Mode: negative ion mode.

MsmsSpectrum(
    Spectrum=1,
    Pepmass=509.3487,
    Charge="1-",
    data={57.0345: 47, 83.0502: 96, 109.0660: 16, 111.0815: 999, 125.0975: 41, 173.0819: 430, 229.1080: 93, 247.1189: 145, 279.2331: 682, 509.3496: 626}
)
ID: Ion formula C29H49O7-; adduct and structure open. (p = 1.00). Collision energy 27.5.
Fragment ions: 509.3496 C29H49O7- precursor; 279.2331 C18H31O2-; 247.1189 C11H19O6-; 229.1080 C11H17O5-; 173.0819 C8H13O4-; 125.0975 C8H13O-; 111.0815 C7H11O-; 83.0502 C5H7O-; 57.0345 C3H5O-

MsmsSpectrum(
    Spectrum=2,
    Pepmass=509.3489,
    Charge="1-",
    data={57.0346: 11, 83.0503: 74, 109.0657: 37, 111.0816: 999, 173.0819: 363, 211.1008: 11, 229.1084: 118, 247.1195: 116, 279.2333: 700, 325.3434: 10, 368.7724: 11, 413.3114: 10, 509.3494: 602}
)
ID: Ion formula C29H49O7-; adduct and structure open. Likely class: Glycerolipids. (p = 1.00). Collision energy 27.5.
Fragment ions: 509.3494 C29H49O7- precursor; 279.2333 C18H31O2-; 247.1195 C11H19O6-; 229.1084 C11H17O5-; 173.0819 C8H13O4-; 111.0816 C7H11O-; 83.0503 C5H7O-

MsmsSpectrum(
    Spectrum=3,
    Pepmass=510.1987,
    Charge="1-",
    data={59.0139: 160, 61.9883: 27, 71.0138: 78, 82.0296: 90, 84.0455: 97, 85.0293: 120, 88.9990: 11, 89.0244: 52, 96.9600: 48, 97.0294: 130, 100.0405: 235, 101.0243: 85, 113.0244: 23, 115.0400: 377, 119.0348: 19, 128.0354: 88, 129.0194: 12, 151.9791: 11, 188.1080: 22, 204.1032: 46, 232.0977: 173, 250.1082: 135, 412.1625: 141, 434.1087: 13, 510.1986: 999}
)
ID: Best ion formula, uncertain: C24H32NO11-. (p = 0.64). Collision energy 27.5.
Fragment ions: 510.1986 C24H32NO11- precursor; 412.1625 C19H26NO9- loss of C5H6O2; 250.1082 C13H16NO4-; 232.0977 C13H14NO3-; 204.1032 C12H14NO2-; 188.1080 C12H14NO-; 128.0354 C5H6NO3-; 119.0348 C4H7O4-; 115.0400 C5H7O3-; 113.0244 C5H5O3-; 101.0243 C4H5O3-; 100.0405 C4H6NO2-; 97.0294 C5H5O2-; 89.0244 C3H5O3-; 85.0293 C4H5O2-; 84.0455 C4H6NO-; 82.0296 C4H4NO-; 71.0138 C3H3O2-; 59.0139 C2H3O2-
Structure candidates for C24H33NO11 [M-H]-, most likely first: 0.14 COC1=C2C3NCCC2(CC(O)C1O)c1c(ccc(OC)c1O)C3OC1OC(CO)C(O)C(O)C1O; 0.86 something else

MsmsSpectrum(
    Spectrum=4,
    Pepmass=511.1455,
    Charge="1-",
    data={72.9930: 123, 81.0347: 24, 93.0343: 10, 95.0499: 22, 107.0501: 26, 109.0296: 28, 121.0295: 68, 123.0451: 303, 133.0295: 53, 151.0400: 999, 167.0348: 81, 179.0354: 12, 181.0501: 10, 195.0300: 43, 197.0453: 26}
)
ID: Ion formula C23H27O13-; adduct and structure open. (p = 0.99). Collision energy 27.5.
Fragment ions: 195.0300 C9H7O5-; 167.0348 C8H7O4-; 151.0400 C8H7O3-; 133.0295 C8H5O2-; 123.0451 C7H7O2-; 121.0295 C7H5O2-; 72.9930 C2HO3-

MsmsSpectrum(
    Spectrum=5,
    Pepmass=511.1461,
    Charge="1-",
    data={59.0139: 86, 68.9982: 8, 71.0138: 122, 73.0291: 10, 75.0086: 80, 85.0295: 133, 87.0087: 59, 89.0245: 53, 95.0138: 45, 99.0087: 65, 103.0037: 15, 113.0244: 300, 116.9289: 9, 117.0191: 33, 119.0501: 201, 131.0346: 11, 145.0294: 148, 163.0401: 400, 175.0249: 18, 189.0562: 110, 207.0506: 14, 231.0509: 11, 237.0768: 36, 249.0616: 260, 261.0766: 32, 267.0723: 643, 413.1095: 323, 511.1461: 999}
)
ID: Likely formula C23H28O13 ([M-H]-, ion C23H27O13-). (p = 0.99). Collision energy 27.5.
Fragment ions: 511.1461 C23H27O13- precursor; 413.1095 C18H21O11- loss of C5H6O2; 267.0723 C9H15O9-; 261.0766 C14H13O5-; 249.0616 C9H13O8-; 237.0768 C12H13O5-; 189.0562 C11H9O3-; 163.0401 C9H7O3-; 145.0294 C9H5O2-; 119.0501 C8H7O-; 117.0191 C4H5O4-; 113.0244 C5H5O3-; 99.0087 C4H3O3-; 95.0138 C5H3O2-; 89.0245 C3H5O3-; 87.0087 C3H3O3-; 85.0295 C4H5O2-; 75.0086 C2H3O3-; 71.0138 C3H3O2-; 59.0139 C2H3O2-

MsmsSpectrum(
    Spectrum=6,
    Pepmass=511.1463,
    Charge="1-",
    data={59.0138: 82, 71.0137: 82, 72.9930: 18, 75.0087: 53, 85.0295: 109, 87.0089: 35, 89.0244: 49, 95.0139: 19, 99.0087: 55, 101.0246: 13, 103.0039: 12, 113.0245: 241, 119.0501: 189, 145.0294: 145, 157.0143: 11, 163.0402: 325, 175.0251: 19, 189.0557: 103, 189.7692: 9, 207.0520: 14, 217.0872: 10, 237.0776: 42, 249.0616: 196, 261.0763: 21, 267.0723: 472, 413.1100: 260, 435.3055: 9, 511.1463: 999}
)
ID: Likely formula C23H28O13 ([M-H]-, ion C23H27O13-). (p = 0.99). Collision energy 27.5.
Fragment ions: 511.1463 C23H27O13- precursor; 413.1100 C18H21O11- loss of C5H6O2; 267.0723 C9H15O9-; 261.0763 C14H13O5-; 249.0616 C9H13O8-; 237.0776 C12H13O5-; 189.0557 C11H9O3-; 175.0251 C6H7O6-; 163.0402 C9H7O3-; 145.0294 C9H5O2-; 119.0501 C8H7O-; 113.0245 C5H5O3-; 99.0087 C4H3O3-; 95.0139 C5H3O2-; 89.0244 C3H5O3-; 87.0089 C3H3O3-; 85.0295 C4H5O2-; 75.0087 C2H3O3-; 71.0137 C3H3O2-; 59.0138 C2H3O2-

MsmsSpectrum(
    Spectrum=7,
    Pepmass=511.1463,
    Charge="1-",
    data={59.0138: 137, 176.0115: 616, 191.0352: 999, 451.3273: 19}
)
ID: Ion formula C23H27O13-; adduct and structure open. (p = 0.98). Collision energy 27.5.
Fragment ions: 191.0352 C10H7O4-; 59.0138 C2H3O2-

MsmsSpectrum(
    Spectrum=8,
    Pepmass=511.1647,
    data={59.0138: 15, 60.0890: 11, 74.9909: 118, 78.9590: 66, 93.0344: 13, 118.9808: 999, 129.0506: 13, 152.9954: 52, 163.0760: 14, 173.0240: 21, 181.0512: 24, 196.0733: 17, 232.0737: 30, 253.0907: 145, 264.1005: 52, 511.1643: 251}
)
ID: No confident match or formula. Collision energy 27.5.

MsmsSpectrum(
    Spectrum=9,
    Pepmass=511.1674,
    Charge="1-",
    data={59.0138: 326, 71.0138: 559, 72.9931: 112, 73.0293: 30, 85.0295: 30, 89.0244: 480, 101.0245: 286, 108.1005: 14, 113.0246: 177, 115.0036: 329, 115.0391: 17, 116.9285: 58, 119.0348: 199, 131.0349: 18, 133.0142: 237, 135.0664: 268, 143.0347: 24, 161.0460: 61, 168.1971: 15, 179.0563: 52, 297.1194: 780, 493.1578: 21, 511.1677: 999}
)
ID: Likely formula C20H32O15 ([M-H]-, ion C20H31O15-). (p = 0.94). Collision energy 27.5.
Fragment ions: 511.1677 C20H31O15- precursor; 297.1194 C11H21O9-; 179.0563 C6H11O6-; 161.0460 C6H9O5-; 135.0664 C5H11O4-; 133.0142 C4H5O5-; 119.0348 C4H7O4-; 115.0036 C4H3O4-; 113.0246 C5H5O3-; 101.0245 C4H5O3-; 89.0244 C3H5O3-; 72.9931 C2HO3-; 71.0138 C3H3O2-; 59.0138 C2H3O2-

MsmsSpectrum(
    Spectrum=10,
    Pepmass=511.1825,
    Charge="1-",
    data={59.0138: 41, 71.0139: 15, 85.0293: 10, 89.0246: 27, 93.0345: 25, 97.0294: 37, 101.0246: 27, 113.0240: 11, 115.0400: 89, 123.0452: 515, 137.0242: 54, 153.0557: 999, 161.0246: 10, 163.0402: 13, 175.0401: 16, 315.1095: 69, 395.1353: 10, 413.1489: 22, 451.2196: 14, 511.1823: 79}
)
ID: Best ion formula, uncertain: C24H31O12-. (p = 0.89). Collision energy 27.5.
Fragment ions: 511.1823 C24H31O12- precursor; 315.1095 C14H19O8-; 153.0557 C8H9O3-; 137.0242 C7H5O3-; 123.0452 C7H7O2-; 115.0400 C5H7O3-; 59.0138 C2H3O2-

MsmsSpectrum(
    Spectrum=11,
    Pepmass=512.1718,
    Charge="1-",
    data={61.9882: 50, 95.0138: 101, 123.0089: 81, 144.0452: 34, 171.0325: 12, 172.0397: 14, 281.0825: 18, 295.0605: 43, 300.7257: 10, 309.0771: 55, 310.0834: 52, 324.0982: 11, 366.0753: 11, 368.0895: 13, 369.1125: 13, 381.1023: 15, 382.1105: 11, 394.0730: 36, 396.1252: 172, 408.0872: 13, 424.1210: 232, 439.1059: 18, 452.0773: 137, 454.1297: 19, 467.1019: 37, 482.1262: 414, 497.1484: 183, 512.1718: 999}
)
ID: Ion formula C30H26NO7-; adduct and structure open. (p = 0.99). Collision energy 27.5.
Fragment ions: 512.1718 C30H26NO7- precursor; 497.1484 C29H23NO7-•; 482.1262 C28H20NO7- loss of C2H6; 454.1297 C27H20NO6- loss of C3H6O; 424.1210 C26H18NO5- loss of C4H8O2; 396.1252 C25H18NO4-; 309.0771 C18H13O5-; 295.0605 C17H11O5-; 281.0825 C17H13O4-; 144.0452 C9H6NO-; 95.0138 C5H3O2-

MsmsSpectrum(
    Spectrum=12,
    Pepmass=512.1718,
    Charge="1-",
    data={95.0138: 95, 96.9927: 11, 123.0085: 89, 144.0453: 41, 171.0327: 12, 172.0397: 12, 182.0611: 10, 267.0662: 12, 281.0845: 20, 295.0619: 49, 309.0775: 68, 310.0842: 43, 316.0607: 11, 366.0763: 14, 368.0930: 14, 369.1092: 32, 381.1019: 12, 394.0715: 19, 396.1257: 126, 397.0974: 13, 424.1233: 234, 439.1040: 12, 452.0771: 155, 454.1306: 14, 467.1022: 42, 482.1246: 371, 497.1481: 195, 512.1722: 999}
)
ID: Likely formula C30H27NO7 ([M-H]-, ion C30H26NO7-). (p = 0.99). Collision energy 27.5.
Fragment ions: 512.1722 C30H26NO7- precursor; 497.1481 C29H23NO7-•; 482.1246 C28H20NO7- loss of C2H6; 396.1257 C25H18NO4-; 310.0842 C18H14O5-•; 309.0775 C18H13O5-; 295.0619 C17H11O5-; 144.0453 C9H6NO-; 95.0138 C5H3O2-

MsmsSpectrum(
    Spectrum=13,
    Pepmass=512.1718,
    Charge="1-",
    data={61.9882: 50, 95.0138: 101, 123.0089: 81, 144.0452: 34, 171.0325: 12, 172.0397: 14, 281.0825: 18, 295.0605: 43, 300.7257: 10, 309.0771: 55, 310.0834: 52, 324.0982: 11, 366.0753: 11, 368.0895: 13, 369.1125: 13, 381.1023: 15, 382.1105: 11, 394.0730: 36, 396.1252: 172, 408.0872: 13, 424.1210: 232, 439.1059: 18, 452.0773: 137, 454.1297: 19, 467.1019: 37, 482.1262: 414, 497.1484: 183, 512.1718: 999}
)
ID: Ion formula C30H26NO7-; adduct and structure open. (p = 0.99). Collision energy 27.5.
Fragment ions: 512.1718 C30H26NO7- precursor; 497.1484 C29H23NO7-•; 482.1262 C28H20NO7- loss of C2H6; 454.1297 C27H20NO6- loss of C3H6O; 424.1210 C26H18NO5- loss of C4H8O2; 396.1252 C25H18NO4-; 309.0771 C18H13O5-; 295.0605 C17H11O5-; 281.0825 C17H13O4-; 144.0452 C9H6NO-; 95.0138 C5H3O2-

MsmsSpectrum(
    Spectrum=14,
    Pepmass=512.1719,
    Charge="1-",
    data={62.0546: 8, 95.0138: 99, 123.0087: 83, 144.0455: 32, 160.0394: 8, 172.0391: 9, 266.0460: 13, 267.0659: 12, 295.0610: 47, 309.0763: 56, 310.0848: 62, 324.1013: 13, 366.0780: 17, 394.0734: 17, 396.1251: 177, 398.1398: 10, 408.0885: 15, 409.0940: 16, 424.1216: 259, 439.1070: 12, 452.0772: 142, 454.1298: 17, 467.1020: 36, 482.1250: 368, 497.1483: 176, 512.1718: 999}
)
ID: Likely formula C30H27NO7 ([M-H]-, ion C30H26NO7-). (p = 0.99). Collision energy 27.5.
Fragment ions: 512.1718 C30H26NO7- precursor; 497.1483 C29H23NO7-•; 482.1250 C28H20NO7- loss of C2H6; 454.1298 C27H20NO6- loss of C3H6O; 408.0885 C25H14NO5-; 396.1251 C25H18NO4-; 366.0780 C23H12NO4-; 310.0848 C18H14O5-•; 309.0763 C18H13O5-; 295.0610 C17H11O5-; 144.0455 C9H6NO-; 95.0138 C5H3O2-

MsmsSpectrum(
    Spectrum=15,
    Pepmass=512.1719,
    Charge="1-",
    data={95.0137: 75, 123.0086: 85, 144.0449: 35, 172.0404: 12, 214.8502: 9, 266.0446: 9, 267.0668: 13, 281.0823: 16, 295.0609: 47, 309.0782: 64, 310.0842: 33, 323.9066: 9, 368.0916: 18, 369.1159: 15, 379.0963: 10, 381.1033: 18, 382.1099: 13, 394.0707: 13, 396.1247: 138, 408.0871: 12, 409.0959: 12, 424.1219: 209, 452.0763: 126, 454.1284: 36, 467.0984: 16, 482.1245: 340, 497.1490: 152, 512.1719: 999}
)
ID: Likely formula C30H27NO7 ([M-H]-, ion C30H26NO7-). (p = 0.99). Collision energy 27.5.
Fragment ions: 512.1719 C30H26NO7- precursor; 497.1490 C29H23NO7-•; 482.1245 C28H20NO7- loss of C2H6; 454.1284 C27H20NO6- loss of C3H6O; 396.1247 C25H18NO4-; 368.0916 C23H14NO4-; 309.0782 C18H13O5-; 295.0609 C17H11O5-; 281.0823 C17H13O4-; 144.0449 C9H6NO-; 95.0137 C5H3O2-

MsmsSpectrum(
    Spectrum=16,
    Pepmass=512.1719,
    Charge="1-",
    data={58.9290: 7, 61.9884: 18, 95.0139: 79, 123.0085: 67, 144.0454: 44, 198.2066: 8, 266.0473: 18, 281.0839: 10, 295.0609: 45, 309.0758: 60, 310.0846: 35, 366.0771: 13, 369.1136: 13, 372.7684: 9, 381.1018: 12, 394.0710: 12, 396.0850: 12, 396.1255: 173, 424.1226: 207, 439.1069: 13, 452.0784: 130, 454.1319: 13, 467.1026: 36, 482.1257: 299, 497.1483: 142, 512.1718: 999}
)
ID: Likely formula C30H27NO7 ([M-H]-, ion C30H26NO7-). (p = 0.99). Collision energy 27.5.
Fragment ions: 512.1718 C30H26NO7- precursor; 497.1483 C29H23NO7-•; 482.1257 C28H20NO7- loss of C2H6; 454.1319 C27H20NO6- loss of C3H6O; 396.1255 C25H18NO4-; 369.1136 C24H17O4-; 366.0771 C23H12NO4-; 310.0846 C18H14O5-•; 309.0758 C18H13O5-; 295.0609 C17H11O5-; 144.0454 C9H6NO-; 95.0139 C5H3O2-

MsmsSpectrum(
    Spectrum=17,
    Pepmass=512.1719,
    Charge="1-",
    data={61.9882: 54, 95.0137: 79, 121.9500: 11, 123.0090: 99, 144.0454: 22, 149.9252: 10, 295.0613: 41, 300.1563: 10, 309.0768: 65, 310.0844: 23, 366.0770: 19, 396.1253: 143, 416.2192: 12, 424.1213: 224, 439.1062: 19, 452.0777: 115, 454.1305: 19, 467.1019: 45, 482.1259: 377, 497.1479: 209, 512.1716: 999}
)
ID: Ion formula C30H26NO7-; adduct and structure open. (p = 0.99). Collision energy 27.5.
Fragment ions: 512.1716 C30H26NO7- precursor; 497.1479 C29H23NO7-•; 482.1259 C28H20NO7- loss of C2H6; 454.1305 C27H20NO6- loss of C3H6O; 396.1253 C25H18NO4-; 366.0770 C23H12NO4-; 309.0768 C18H13O5-; 295.0613 C17H11O5-; 144.0454 C9H6NO-; 95.0137 C5H3O2-

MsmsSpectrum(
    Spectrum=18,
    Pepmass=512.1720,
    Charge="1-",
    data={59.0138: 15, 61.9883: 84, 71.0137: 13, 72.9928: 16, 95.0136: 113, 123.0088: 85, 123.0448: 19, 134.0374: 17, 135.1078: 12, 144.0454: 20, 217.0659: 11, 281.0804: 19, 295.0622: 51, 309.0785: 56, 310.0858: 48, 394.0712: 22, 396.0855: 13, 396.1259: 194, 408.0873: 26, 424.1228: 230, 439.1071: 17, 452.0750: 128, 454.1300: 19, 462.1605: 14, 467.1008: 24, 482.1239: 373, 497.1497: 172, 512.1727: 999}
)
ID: Ion formula C30H26NO7-; adduct and structure open. (p = 0.99). Collision energy 27.5.
Fragment ions: 512.1727 C30H26NO7- precursor; 497.1497 C29H23NO7-•; 482.1239 C28H20NO7- loss of C2H6; 454.1300 C27H20NO6- loss of C3H6O; 408.0873 C25H14NO5-; 396.1259 C25H18NO4-; 310.0858 C18H14O5-•; 309.0785 C21H11NO2-•; 295.0622 C17H11O5-; 144.0454 C9H6NO-; 123.0448 C7H7O2-; 95.0136 C5H3O2-; 72.9928 C2HO3-; 59.0138 C2H3O2-

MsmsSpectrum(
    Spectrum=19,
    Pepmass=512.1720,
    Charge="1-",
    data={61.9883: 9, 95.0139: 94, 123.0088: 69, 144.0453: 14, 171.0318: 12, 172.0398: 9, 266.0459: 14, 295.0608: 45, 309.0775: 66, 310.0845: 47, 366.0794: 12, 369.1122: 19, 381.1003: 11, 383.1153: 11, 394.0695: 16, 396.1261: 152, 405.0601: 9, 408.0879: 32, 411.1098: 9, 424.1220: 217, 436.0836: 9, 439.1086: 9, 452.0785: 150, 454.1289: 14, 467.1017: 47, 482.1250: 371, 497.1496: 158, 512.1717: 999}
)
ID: Likely formula C30H27NO7 ([M-H]-, ion C30H26NO7-). (p = 0.99). Collision energy 27.5.
Fragment ions: 512.1717 C30H26NO7- precursor; 497.1496 C29H23NO7-•; 482.1250 C28H20NO7- loss of C2H6; 408.0879 C25H14NO5-; 396.1261 C25H18NO4-; 369.1122 C24H17O4-; 310.0845 C18H14O5-•; 309.0775 C18H13O5-; 295.0608 C17H11O5-; 95.0139 C5H3O2-

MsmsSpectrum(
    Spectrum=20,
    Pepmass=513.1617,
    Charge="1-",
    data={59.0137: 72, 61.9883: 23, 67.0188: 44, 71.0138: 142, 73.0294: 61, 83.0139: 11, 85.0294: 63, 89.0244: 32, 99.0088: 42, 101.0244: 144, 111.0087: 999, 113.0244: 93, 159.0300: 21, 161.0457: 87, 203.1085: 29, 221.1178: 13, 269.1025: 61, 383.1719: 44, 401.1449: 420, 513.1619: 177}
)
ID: Best ion formula, uncertain: C23H29O13-. (p = 0.88). Collision energy 27.5.
Fragment ions: 513.1619 C23H29O13- precursor; 401.1449 C18H25O10-; 383.1719 C19H27O8-; 269.1025 C13H17O6-; 161.0457 C6H9O5-; 113.0244 C5H5O3-; 111.0087 C5H3O3-; 101.0244 C4H5O3-; 99.0088 C4H3O3-; 85.0294 C4H5O2-; 73.0294 C3H5O2-; 71.0138 C3H3O2-; 67.0188 C4H3O-; 59.0137 C2H3O2-

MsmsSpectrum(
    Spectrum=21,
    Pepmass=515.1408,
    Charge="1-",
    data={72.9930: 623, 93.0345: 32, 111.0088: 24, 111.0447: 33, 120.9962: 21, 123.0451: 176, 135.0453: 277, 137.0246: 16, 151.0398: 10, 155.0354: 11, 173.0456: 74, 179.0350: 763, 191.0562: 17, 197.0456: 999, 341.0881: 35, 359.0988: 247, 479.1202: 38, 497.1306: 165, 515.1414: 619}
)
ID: Likely formula C22H28O14 ([M-H]-, ion C22H27O14-). (p = 0.99). Collision energy 27.5.
Fragment ions: 515.1414 C22H27O14- precursor; 497.1306 C22H25O13- loss of H2O; 359.0988 C15H19O10-; 197.0456 C9H9O5-; 179.0350 C9H7O4-; 173.0456 C7H9O5-; 135.0453 C8H7O2-; 123.0451 C7H7O2-; 72.9930 C2HO3-

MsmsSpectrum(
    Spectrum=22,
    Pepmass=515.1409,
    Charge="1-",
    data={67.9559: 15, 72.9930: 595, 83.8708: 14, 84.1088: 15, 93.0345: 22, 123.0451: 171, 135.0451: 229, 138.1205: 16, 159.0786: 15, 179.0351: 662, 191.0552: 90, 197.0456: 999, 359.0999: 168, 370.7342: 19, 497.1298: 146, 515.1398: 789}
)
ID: Likely formula C22H28O14 ([M-H]-, ion C22H27O14-). (p = 0.99). Collision energy 27.5.
Fragment ions: 515.1398 C22H27O14- precursor; 497.1298 C22H25O13- loss of H2O; 359.0999 C15H19O10-; 197.0456 C9H9O5-; 179.0351 C9H7O4-; 135.0451 C8H7O2-; 123.0451 C7H7O2-; 72.9930 C2HO3-

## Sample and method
Study organism: Coptis chinensis
MS platform: Q Exactive
Title: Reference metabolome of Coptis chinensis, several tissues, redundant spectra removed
